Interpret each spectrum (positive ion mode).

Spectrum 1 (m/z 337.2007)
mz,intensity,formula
97.0278,70,C5H5O2+
123.0796,12,
129.0540,37,C6H9O3+
151.0748,150,C9H11O2+
161.0950,17,
179.1068,16,
189.1268,40,C13H17O+
207.1372,62,C13H19O2+
209.1527,13,
210.0876,16,
213.1277,15,
217.1209,23,
231.1002,14,
231.1360,15,
235.1320,578,C14H19O3+
249.1102,31,
259.1312,13,
273.1472,13,
277.1398,16,
277.1763,16,
281.1381,12,
287.1631,27,C18H23O3+ (loss of CH6O2)
301.1775,13,
305.1372,14,
305.1735,104,C18H25O4+ (loss of CH4O)
319.1539,24,
319.1902,45,C19H27O4+ (loss of H2O)
337.1997,999,C19H29O5+ precursor
Assignment: Composition C19H29O5+; not identified further. Estimated probability 1.00. tR 413 s.

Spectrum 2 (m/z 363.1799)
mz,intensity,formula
151.0756,31,C9H11O2+
161.0958,30,C11H13O+
203.1059,39,C13H15O2+
217.1225,31,C14H17O2+
229.1227,31,
231.1379,33,C15H19O2+
236.0605,63,
243.1366,40,C16H19O2+
257.1164,37,C16H17O3+
257.1528,54,C17H21O2+
261.1477,31,C16H21O3+
267.1384,34,
271.1687,48,C18H23O2+ (loss of C2H4O4)
281.1518,38,C19H21O2+ (loss of CH6O4)
285.1476,61,C18H21O3+ (loss of C2H6O3)
299.1635,85,C19H23O3+ (loss of CH2O2 + H2O)
303.1227,34,
303.1584,70,C18H23O4+ (loss of C2H4O2)
317.1739,90,C19H25O4+ (loss of CH2O2)
319.1513,36,
327.1591,57,
327.1940,32,
331.1165,32,
331.1534,50,C19H23O5+ (loss of CH4O)
345.1326,31,
345.1686,150,C20H25O5+ (loss of H2O)
345.2051,30,
363.1777,999,C20H27O6+ precursor
Assignment: Likely formula C20H26O6 ([M+H]+, ion C20H27O6+). Estimated probability 0.93. tR 394 s.

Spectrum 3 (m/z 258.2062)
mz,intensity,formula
163.1476,150,C12H19+ (loss of C2H9NO3)
173.1320,60,C13H17+ (loss of CH11NO3)
180.1741,110,C12H22N+ (loss of C2H6O3)
181.1581,122,C12H21O+ (loss of C2H7NO2)
191.1425,24,
198.1847,67,C12H24NO+ (loss of C2H4O2)
208.1689,61,C13H22NO+ (loss of CH6O2)
209.1531,25,
226.1795,999,C13H24NO2+ (loss of CH4O)
227.1633,35,
227.1830,39,
Assignment: Likely formula C14H27NO3 ([M+H]+, ion C14H28NO3+). Class: Fatty Acyls. Estimated probability 0.97. tR 477 s.
Structure candidates for C14H27NO3 [M+H]+, most likely first: COC(=O)CCCCCCCCCCCC(N)=O (in silico) 9%; 14-amino-14-oxotetradecanoic acid, NC(=O)CCCCCCCCCCCCC(=O)O (in silico) 3%; not listed 88%

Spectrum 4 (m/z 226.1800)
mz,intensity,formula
81.0695,62,C6H9+
83.0851,54,C6H11+
93.0694,18,C7H9+
95.0851,55,C7H11+
97.0643,20,C6H9O+
97.1007,44,C7H13+
100.0752,20,C5H10NO+
107.0851,48,C8H11+
109.1007,17,C8H13+
111.0800,27,C7H11O+
114.0909,29,C6H12NO+
121.1008,46,C9H13+
123.1165,15,
124.1117,28,C8H14N+
125.0957,17,
128.1066,20,C7H14NO+ (loss of C6H10O)
138.1273,24,C9H16N+ (loss of C4H8O2)
149.1320,14,
163.1478,257,C12H19+ (loss of CH5NO2)
173.1321,65,C13H17+ (loss of 2 H2O + NH3)
180.1743,419,C12H22N+ (loss of CH2O2)
181.1582,116,C12H21O+ (loss of CH3NO)
190.1585,29,C13H20N+ (loss of 2 H2O)
191.1424,20,C13H19O+ (loss of H2O + NH3)
198.1848,153,C12H24NO+ (loss of CO)
208.1690,115,C13H22NO+ (loss of H2O)
209.1528,27,C13H21O2+ (loss of NH3)
226.1797,999,C13H24NO2+ precursor
Assignment: Composition C13H24NO2+; not identified further. Estimated probability 1.00. tR 478 s.

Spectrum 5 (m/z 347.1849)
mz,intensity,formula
151.0747,36,C9H11O2+
199.1111,36,C14H15O+
205.0853,34,C12H13O3+
213.1272,33,C15H17O+
227.1425,33,C16H19O+
241.1215,43,C16H17O2+
241.1567,37,
243.1367,30,C16H19O2+
245.1160,32,C15H17O3+
245.1514,33,
255.1380,44,C17H19O2+ (loss of C3H8O3)
255.1730,60,C18H23O+ (loss of C2H4O4)
259.1318,41,C16H19O3+ (loss of C4H8O2)
269.1168,38,C17H17O3+ (loss of C3H10O2)
269.1522,64,C18H21O2+ (loss of C2H6O3)
273.1099,35,
273.1461,31,
273.1840,84,C18H25O2+ (loss of C2H2O3)
283.1678,92,C19H23O2+ (loss of CH2O2 + H2O)
287.1267,60,C17H19O4+ (loss of C3H8O)
287.1629,83,C18H23O3+ (loss of C2H4O2)
301.1424,53,C18H21O4+ (loss of C2H6O)
301.1780,137,C19H25O3+ (loss of CH2O2)
311.1620,61,C20H23O3+ (loss of 2 H2O)
315.1562,31,
329.1366,67,
329.1730,201,C20H25O4+ (loss of H2O)
347.1826,999,C20H27O5+ precursor
Assignment: Composition C20H27O5+; not identified further. Estimated probability 0.99. tR 394 s.

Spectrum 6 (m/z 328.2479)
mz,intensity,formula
95.0850,44,
98.0959,43,
123.0800,90,C8H11O+
135.1163,25,C10H15+
140.1066,240,C8H14NO+
141.0905,256,
153.1272,27,
158.1171,999,C8H16NO2+
159.1205,45,
176.1276,438,C8H18NO3+
177.1312,20,
310.2369,38,C18H32NO3+ (loss of H2O)
311.2205,133,
328.2472,866,C18H34NO4+ precursor
Assignment: Level 3: C18H33NO4 | [M+H]+ | CC(C)CC1NC(=O)CCCCCCCC(C)OC(=O)CC1O or isomer. tR 409 s.

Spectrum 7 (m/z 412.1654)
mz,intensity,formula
91.0538,17,C7H7+ benzyl/tropylium
107.0486,173,C7H7O+ hydroxybenzyl
261.1015,45,C17H13N2O+ (*c1ncc(-c2ccc(O)cc2)nc1Cc1ccccc1)
278.1280,600,C17H16N3O+ (*Nc1ncc(-c2ccc(O)cc2)nc1Cc1ccccc1)
279.1318,101,
288.1122,107,C18H14N3O+
289.1157,20,
394.1533,30,C25H20N3O2+ (loss of H2O)
412.1643,999,C25H22N3O3+ precursor
Assignment: Level 2: Coelenteramide | C25H21N3O3 | [M+H]+ | O=C(Cc1ccc(O)cc1)Nc1ncc(-c2ccc(O)cc2)nc1Cc1ccccc1 Regioisomers cannot be ruled out by MS2. (Benzenoids > Benzene and substituted derivatives). tR 411 s.

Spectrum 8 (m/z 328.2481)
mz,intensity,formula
95.0851,29,
98.0960,25,
99.0800,28,
123.0801,39,C8H11O+
135.1165,49,C10H15+
140.1066,286,C8H14NO+
141.0906,64,
153.1271,24,
158.1172,999,C8H16NO2+
159.1206,69,
176.1277,801,C8H18NO3+
177.1311,56,
310.2370,128,C18H32NO3+ (loss of H2O)
328.2475,203,C18H34NO4+ precursor
Assignment: C18H33NO4, [M+H]+, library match (level 2). SMILES CC(C)CC1NC(=O)CCCCCCCC(C)OC(=O)CC1O. tR 470 s.

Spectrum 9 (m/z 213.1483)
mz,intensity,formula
57.0701,152,C4H9+
127.0749,563,C7H11O2+ (loss of C5H10O)
139.0752,140,C8H11O2+ (loss of C4H10O)
157.1003,181,
171.0794,128,
171.1160,184,
185.0952,297,
185.1317,187,
195.0807,89,
195.1172,124,
195.1372,999,C12H19O2+ (loss of H2O)
213.1474,383,C12H21O3+ precursor
Assignment: Likely formula C12H20O3 ([M+H]+, ion C12H21O3+). Estimated probability 0.92. tR 459 s.

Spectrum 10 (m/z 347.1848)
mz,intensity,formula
131.0852,96,C10H11+
211.1475,175,C16H19+
241.1214,50,C16H17O2+
245.1527,65,C16H21O2+
255.1376,50,C17H19O2+ (loss of C3H8O3)
255.1737,248,C18H23O+ (loss of C2H4O4)
259.0906,53,
269.1536,63,C18H21O2+ (loss of C2H6O3)
269.1883,76,C19H25O+ (loss of CH2O4)
273.1104,50,C16H17O4+ (loss of C4H10O)
273.1844,541,C18H25O2+ (loss of C2H2O3)
274.1920,86,C18H26O2+•
283.1322,49,C18H19O3+ (loss of C2H8O2)
283.1682,118,C19H23O2+ (loss of CH2O2 + H2O)
283.2036,66,
287.1252,67,
287.1640,80,C18H23O3+ (loss of C2H4O2)
287.1988,77,
301.1425,83,C18H21O4+ (loss of C2H6O)
301.1784,142,C19H25O3+ (loss of CH2O2)
301.2154,49,
311.1630,94,C20H23O3+ (loss of 2 H2O)
311.1991,65,
315.0948,81,
329.1371,80,
329.1734,238,C20H25O4+ (loss of H2O)
329.2098,81,
347.1829,999,C20H27O5+ precursor
Assignment: Composition C20H27O5+; not identified further. Estimated probability 0.99. tR 382 s.

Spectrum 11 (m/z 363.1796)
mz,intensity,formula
159.1171,33,C12H15+
173.0950,34,C12H13O+
173.1316,46,C13H17+
175.1117,31,C12H15O+
177.0907,37,C11H13O2+
189.0909,38,C12H13O2+
203.1051,35,C13H15O2+
221.1357,32,
243.1378,53,C16H19O2+
257.1532,68,C17H21O2+
267.1370,45,C18H19O2+ (loss of C2H8O4)
271.1316,44,C17H19O3+ (loss of C3H8O3)
271.1691,54,C18H23O2+ (loss of C2H4O4)
281.1552,35,
285.1489,84,
289.1418,35,C17H21O4+ (loss of C3H6O2)
299.1638,114,C19H23O3+ (loss of CH2O2 + H2O)
301.1784,36,C19H25O3+ (loss of CH2O3)
303.1249,34,
303.1595,91,
317.1392,36,
317.1750,139,
319.1535,50,C18H23O5+ (loss of C2H4O)
327.1594,88,
331.1537,60,C19H23O5+ (loss of CH4O)
345.1325,47,
345.1681,221,C20H25O5+ (loss of H2O)
363.1789,999,C20H27O6+ precursor
Assignment: Likely formula C20H26O6 ([M+H]+, ion C20H27O6+). Estimated probability 0.93. tR 389 s.

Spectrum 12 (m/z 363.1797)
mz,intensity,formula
151.0757,29,C9H11O2+
165.0909,26,C10H13O2+
175.1118,27,C12H15O+
191.1064,25,C12H15O2+
225.1277,28,
229.1219,27,C15H17O2+
245.1171,25,C15H17O3+
257.1175,25,
257.1518,37,C17H21O2+
271.1316,35,C17H19O3+ (loss of C3H8O3)
271.1697,34,
281.1540,29,
285.1485,47,C18H21O3+ (loss of C2H6O3)
299.1634,82,C19H23O3+ (loss of CH2O2 + H2O)
301.1812,27,
303.1235,30,
303.1599,66,
313.1432,29,C19H21O4+ (loss of CH6O2)
317.1399,29,
317.1745,75,C19H25O4+ (loss of CH2O2)
327.1578,61,C20H23O4+ (loss of 2 H2O)
327.1944,25,
331.1165,31,
331.1538,27,C19H23O5+ (loss of CH4O)
345.1341,30,
345.1691,141,C20H25O5+ (loss of H2O)
345.2065,37,
363.1784,999,C20H27O6+ precursor
Assignment: Likely formula C20H26O6 ([M+H]+, ion C20H27O6+). Estimated probability 0.93. tR 404 s.

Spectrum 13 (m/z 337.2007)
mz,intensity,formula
97.0279,113,C5H5O2+
129.0541,51,C6H9O3+
151.0749,165,C9H11O2+
161.0952,18,
175.1117,16,
189.1271,55,C13H17O+
191.1422,46,C13H19O+
207.1373,77,C13H19O2+
209.1531,27,
213.1275,19,
217.1218,16,
231.1374,27,
235.1322,792,C14H19O3+
241.1212,17,
249.1101,38,
273.1461,24,
277.1403,23,
287.1636,34,C18H23O3+ (loss of CH6O2)
291.1602,17,
301.1422,20,
305.1381,17,
305.1735,116,C18H25O4+ (loss of CH4O)
309.1506,23,
319.1535,41,
319.1899,59,C19H27O4+ (loss of H2O)
337.1997,999,C19H29O5+ precursor
Assignment: Composition C19H29O5+; not identified further. Estimated probability 1.00. tR 395 s.

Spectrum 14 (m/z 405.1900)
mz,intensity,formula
109.0646,29,C7H9O+
121.0645,28,C8H9O+
151.0748,27,C9H11O2+
189.0910,27,C12H13O2+
213.1276,28,
229.1215,25,C15H17O2+
267.1383,29,
271.1328,27,C17H19O3+
281.1529,28,C19H21O2+
285.1473,32,C18H21O3+
295.1686,33,C20H23O2+
299.1646,40,
317.1376,25,C18H21O5+ (loss of C4H8O2)
317.1723,26,
327.1587,51,C20H23O4+ (loss of C2H6O3)
331.1542,26,
341.1742,49,C21H25O4+ (loss of CH2O2 + H2O)
343.1894,42,C21H27O4+ (loss of CH2O3)
345.1686,63,C20H25O5+ (loss of C2H4O2)
359.1847,72,C21H27O5+ (loss of CH2O2)
361.1617,56,
361.1980,27,
369.1673,44,C22H25O5+ (loss of 2 H2O)
373.1218,40,
373.1606,59,
387.1785,122,C22H27O6+ (loss of H2O)
387.2166,35,
405.1894,999,C22H29O7+ precursor
Assignment: Likely formula C22H28O7 ([M+H]+, ion C22H29O7+). Class: Prenol lipids. Estimated probability 0.93. tR 394 s.

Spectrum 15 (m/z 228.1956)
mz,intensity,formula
67.0530,47,C5H7+
69.0695,70,C5H9+
81.0693,142,C6H9+
83.0850,201,C6H11+
85.0634,47,
93.0693,62,C7H9+
95.0850,553,C7H11+
97.0643,62,C6H9O+
97.1006,194,C7H13+
109.1005,464,C8H13+
111.0800,118,C7H11O+
119.0849,102,C9H11+
121.0998,47,C9H13+
123.0794,53,C8H11O+
123.1163,99,C9H15+
129.0908,70,C7H13O2+ (loss of C6H13N)
133.1007,173,C10H13+ (loss of C3H13NO2)
135.1161,82,C10H15+ (loss of C3H11NO2)
137.0954,106,
147.1160,129,C11H15+ (loss of C2H11NO2)
149.1313,52,C11H17+ (loss of C2H9NO2)
151.1108,56,C10H15O+ (loss of C3H11NO)
151.1474,134,C11H19+ (loss of C2H7NO2)
175.1474,999,C13H19+ (loss of 2 H2O + NH3)
193.1580,467,C13H21O+ (loss of H2O + NH3)
210.1845,831,C13H24NO+ (loss of H2O)
211.1684,245,C13H23O2+ (loss of NH3)
228.1952,581,C13H26NO2+ precursor
Assignment: Composition C13H26NO2+; not identified further. Class: Fatty Acyls. Estimated probability 1.00. tR 427 s.

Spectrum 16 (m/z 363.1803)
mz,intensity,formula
215.1071,30,
219.1000,31,C13H15O3+
239.1407,35,
243.1002,31,C15H15O3+
243.1370,49,C16H19O2+
257.1163,47,C16H17O3+
257.1530,62,C17H21O2+
271.1317,40,C17H19O3+ (loss of C3H8O3)
271.1680,50,C18H23O2+ (loss of C2H4O4)
281.1537,42,
285.1109,32,C17H17O4+ (loss of C3H10O2)
285.1475,55,C18H21O3+ (loss of C2H6O3)
289.0999,31,
289.1389,31,
299.1273,30,C18H19O4+ (loss of C2H8O2)
299.1628,134,C19H23O3+ (loss of CH2O2 + H2O)
301.1779,48,C19H25O3+ (loss of CH2O3)
303.1192,42,
303.1595,52,
317.1382,50,C18H21O5+ (loss of C2H6O)
317.1738,122,C19H25O4+ (loss of CH2O2)
319.1514,30,
327.1582,93,C20H23O4+ (loss of 2 H2O)
331.1158,42,
331.1532,34,C19H23O5+ (loss of CH4O)
345.1324,56,
345.1683,213,C20H25O5+ (loss of H2O)
363.1777,999,C20H27O6+ precursor
Assignment: Likely formula C20H26O6 ([M+H]+, ion C20H27O6+). Estimated probability 0.96. tR 371 s.

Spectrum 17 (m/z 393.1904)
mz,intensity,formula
109.0644,39,C7H9O+
123.0800,38,C8H11O+
141.0546,38,C7H9O3+
161.0954,41,C11H13O+
177.0904,37,C11H13O2+
187.1119,47,C13H15O+
217.1224,45,C14H17O2+
231.1379,46,C15H19O2+
255.1017,38,
255.1374,40,C17H19O2+
269.1534,38,C18H21O2+
273.1483,41,C17H21O3+
287.1627,57,C18H23O3+
297.1483,48,C19H21O3+ (loss of C2H8O4)
301.1423,53,C18H21O4+ (loss of C3H8O3)
311.1630,48,C20H23O3+ (loss of CH6O4)
315.1582,78,C19H23O4+ (loss of C2H6O3)
329.1376,42,C19H21O5+ (loss of C2H8O2)
329.1737,75,C20H25O4+ (loss of CH2O2 + H2O)
333.1332,38,C18H21O6+ (loss of C3H8O)
343.1534,47,C20H23O5+ (loss of CH6O2)
347.1848,81,C20H27O5+ (loss of CH2O2)
357.1680,90,C21H25O5+ (loss of 2 H2O)
361.1234,71,
361.1633,84,C20H25O6+ (loss of CH4O)
375.1411,56,
375.1800,121,C21H27O6+ (loss of H2O)
393.1876,999,C21H29O7+ precursor
Assignment: Likely formula C21H28O7 ([M+H]+, ion C21H29O7+). Class: Prenol lipids. Estimated probability 0.84. tR 393 s.
Structure candidates for C21H28O7 [M+H]+, most likely first: Nothospondin, COC1=C(C)C2CC(=O)OC3CC4C(C)C(O)C(O)C(=O)C4(C)C(C1=O)C32C 6%; COC1=C(C)C2CC(=O)OC3C(O)C4C(C)CC(O)C(=O)C4(C)C(C1=O)C23C 4%; COC1=CC(C)C2CC3OC(=O)CC4C(C)(O)C(O)C(=O)C(C2(C)C1=O)C34C 3%; COC1=CC(=O)C2CC3OC(=O)CC4C(C)C(OC)C(O)C(C2(C)C1=O)C34C 3%; not listed 84%

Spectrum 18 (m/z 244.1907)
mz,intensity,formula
163.1476,99,C12H19+ (loss of CH7NO3)
173.1320,30,
180.1741,165,C12H22N+ (loss of CH2O2 + H2O)
181.1581,68,C12H21O+ (loss of CH5NO2)
198.1848,86,C12H24NO+ (loss of CH2O2)
208.1689,60,C13H22NO+ (loss of 2 H2O)
226.1795,999,C13H24NO2+ (loss of H2O)
227.1636,38,
Assignment: Likely formula C13H25NO3 ([M+H]+, ion C13H26NO3+). Class: Fatty Acyls. Estimated probability 0.96. tR 383 s.
Structure candidates for C13H25NO3 [M+H]+, most likely first: 13-amino-13-oxotridecanoic acid, NC(=O)CCCCCCCCCCCC(=O)O (in silico) 21%; not listed 79%

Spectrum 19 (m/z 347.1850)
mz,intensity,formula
121.0280,30,C7H5O2+
149.0960,27,C10H13O+
205.1216,31,C13H17O2+
213.1261,31,C15H17O+
227.1428,29,C16H19O+
241.1219,31,C16H17O2+
241.1594,28,
245.1165,34,C15H17O3+
245.1544,26,
255.1371,32,C17H19O2+ (loss of C3H8O3)
255.1738,30,C18H23O+ (loss of C2H4O4)
259.1331,30,
269.1530,61,C18H21O2+ (loss of C2H6O3)
273.1457,39,
283.1682,69,C19H23O2+ (loss of CH2O2 + H2O)
287.1255,46,
287.1638,66,C18H23O3+ (loss of C2H4O2)
291.1216,74,C16H19O5+ (loss of C4H8)
301.1436,32,
301.1794,100,C19H25O3+ (loss of CH2O2)
303.1573,31,C18H23O4+ (loss of C2H4O)
311.1632,69,C20H23O3+ (loss of 2 H2O)
315.1217,27,
315.1585,61,C19H23O4+ (loss of CH4O)
329.1382,44,
329.1739,169,C20H25O4+ (loss of H2O)
329.2088,27,
347.1836,999,C20H27O5+ precursor
Assignment: Composition C20H27O5+; not identified further. Estimated probability 0.99. tR 424 s.

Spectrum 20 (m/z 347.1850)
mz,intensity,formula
135.0800,27,C9H11O+
161.0954,28,C11H13O+
199.1106,31,C14H15O+
227.1059,28,C15H15O2+
227.1426,30,C16H19O+
241.1224,27,C16H17O2+
241.1584,30,C17H21O+
245.1159,32,C15H17O3+
255.1363,33,C17H19O2+ (loss of C3H8O3)
255.1740,27,C18H23O+ (loss of C2H4O4)
259.1312,32,C16H19O3+ (loss of C4H8O2)
269.1168,34,C17H17O3+ (loss of C3H10O2)
269.1531,65,C18H21O2+ (loss of C2H6O3)
273.1474,28,C17H21O3+ (loss of C3H6O2)
273.1848,27,C18H25O2+ (loss of C2H2O3)
283.1328,42,C18H19O3+ (loss of C2H8O2)
283.1678,79,C19H23O2+ (loss of CH2O2 + H2O)
287.1265,52,C17H19O4+ (loss of C3H8O)
287.1620,73,
301.1434,38,C18H21O4+ (loss of C2H6O)
301.1784,116,C19H25O3+ (loss of CH2O2)
311.1628,59,C20H23O3+ (loss of 2 H2O)
315.1207,46,
315.1583,44,C19H23O4+ (loss of CH4O)
329.1373,59,
329.1735,187,C20H25O4+ (loss of H2O)
329.2097,28,
347.1831,999,C20H27O5+ precursor
Assignment: Composition C20H27O5+; not identified further. Estimated probability 0.99. tR 413 s.

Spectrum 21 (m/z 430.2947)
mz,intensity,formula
81.0331,75,C5H5O+
93.0697,99,C7H9+
95.0487,169,C6H7O+
96.0803,999,C6H10N+
107.0852,85,C8H11+
109.0643,175,C7H9O+
109.1012,84,C8H13+
112.0752,824,C6H10NO+
119.0852,72,C9H11+
121.0643,151,C8H9O+
121.1006,95,C9H13+
123.0797,65,C8H11O+
124.0755,95,C7H10NO+
126.0906,162,C7H12NO+
135.0799,67,C9H11O+
135.1160,67,C10H15+
142.0855,80,C7H12NO2+
145.1009,65,C11H13+
147.1165,68,C11H15+
149.0957,70,C10H13O+
159.1163,66,C12H15+
161.1317,77,C12H17+
163.1112,66,C11H15O+
192.1011,77,C11H14NO2+
336.2514,140,C20H34NO3+ (loss of C6H6O)
394.2726,90,C26H36NO2+ (loss of 2 H2O)
412.2881,109,
430.2923,992,C26H40NO4+ precursor
Assignment: Composition C26H40NO4+; not identified further. Estimated probability 1.00. tR 426 s.

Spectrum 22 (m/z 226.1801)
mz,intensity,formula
81.0695,55,C6H9+
83.0851,56,C6H11+
93.0695,15,
95.0851,57,C7H11+
97.0644,21,C6H9O+
97.1007,46,C7H13+
100.0753,18,C5H10NO+
107.0851,49,C8H11+
109.1008,17,C8H13+
111.0801,29,C7H11O+
114.0909,26,C6H12NO+
121.1009,46,C9H13+
123.1164,16,
124.1117,28,C8H14N+
125.0957,16,
128.1066,19,C7H14NO+ (loss of C6H10O)
135.1164,15,
138.1274,25,C9H16N+ (loss of C4H8O2)
163.1478,250,C12H19+ (loss of CH5NO2)
173.1321,65,C13H17+ (loss of 2 H2O + NH3)
180.1743,413,C12H22N+ (loss of CH2O2)
181.1583,125,C12H21O+ (loss of CH3NO)
190.1587,26,C13H20N+ (loss of 2 H2O)
191.1427,18,C13H19O+ (loss of H2O + NH3)
198.1848,153,C12H24NO+ (loss of CO)
208.1691,108,C13H22NO+ (loss of H2O)
209.1534,26,C13H21O2+ (loss of NH3)
226.1797,999,C13H24NO2+ precursor
Assignment: Composition C13H24NO2+; not identified further. Estimated probability 1.00. tR 383 s.

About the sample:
Source given for the study: environmental samples
Instrument: LTQ Orbitrap Elite
Material: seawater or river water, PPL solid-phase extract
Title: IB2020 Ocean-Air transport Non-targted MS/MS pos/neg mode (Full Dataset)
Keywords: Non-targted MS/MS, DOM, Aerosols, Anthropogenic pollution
